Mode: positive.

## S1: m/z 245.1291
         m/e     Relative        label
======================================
    103.0537           88 C8H7+ (C6H10N2O2 lost)
    120.0800          365 C8H10N+ (C6H7NO2 lost)
    153.0644          157 C7H9N2O2+ (C7H8 lost)
    154.0722          443 C7H10N2O2+•
    155.0771           75
    162.0408           56 C8H6N2O2+•
    172.1110           66 C12H14N+ (C2H3NO2 lost)
    200.1042           57
    217.1335          114 C13H17N2O+ (CO lost)
    245.1275          999 C14H17N2O2+ precursor
Annotation: Ion formula C14H17N2O2+; adduct and structure open. It comes off at 3.6 min.
Chance of each structure: cyclo(L-Phe-D-Pro), O=C1NC(Cc2ccccc2)C(=O)N2CCCC12 as [M+H]+, p=24%; Prolylyphenylalanine, O=C(O)C(Cc1ccccc1)NC(=O)C1CCCN1 as [M+H-H2O]+, p=3%; not listed, p=73%

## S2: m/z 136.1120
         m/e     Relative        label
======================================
     93.0738           73
     94.0633           67
    118.0733           54
    120.0796          140 C8H10N+ (CH4 lost)
    121.0883          331   C8H11N+•
    134.0934           58
    136.1120          999 C9H14N+ precursor
Annotation: Ion formula C9H14N+; adduct and structure open. It comes off at 11.9 min.

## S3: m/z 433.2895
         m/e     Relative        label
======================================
    158.9613           69
    177.0480          393   C9H9N2S+
    195.0578          644 C9H11N2OS+
    196.0629           90
    197.0492           55
    226.9509          194
    283.2643           69
    393.3003           49
    415.2776           50 C25H39N2OS+ (H2O lost)
    433.2882          999 C25H41N2O2S+ precursor
Annotation: C25H41N2O2S+; most likely C25H40N2O2S as [M+H]+. No structure assigned. It comes off at 13.3 min.
Chance of each structure for C25H40N2O2S [M+H]+: CCCCCCCCCCCCCCCC(=O)OCCNc1nc2ccccc2s1 (in silico), p=12%; not listed, p=88%

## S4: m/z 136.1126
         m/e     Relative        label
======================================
     93.0759           24
    105.0580           21
    106.0660          102
    107.0706           28
    108.0827           33
    120.0807          321 C8H10N+ (CH4 lost)
    121.0888          475   C8H11N+•
    122.0928           95
    134.0963          161
    136.1120          999 C9H14N+ precursor
Annotation: Ion formula C9H14N+; adduct and structure open. Class: Pyridines and derivatives. It comes off at 13.4 min.

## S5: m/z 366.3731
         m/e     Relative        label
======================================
    165.9763           46
    172.1086           35
    193.1920           43
    199.9664           43
    284.2933          559 C18H38NO+ (C6H10 lost)
    284.3417           34
    285.2984           88
    286.2979           42
    321.2784           35
    366.3714          999 C24H48NO+ precursor
Annotation: Ion formula C24H48NO+; adduct and structure open. It comes off at 13.7 min.

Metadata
Sample origin: Actinomyces naeslundii
MS platform: maXis
Preparation in this study: Biofilm cultures extracted with ethyl acetate, then acetonitrile/methanol; UHPLC Kinetex C18 column, Bruker maXis qTOF, ESI positive mode, m/z 100-2000, data-dependent MS/MS.
Material: bacterial culture extract
Medium: SHI medium
Time: 72 h
Project: Actinomyces naeslundi oral isolate
Keywords: oral bacteria lcms
MassIVE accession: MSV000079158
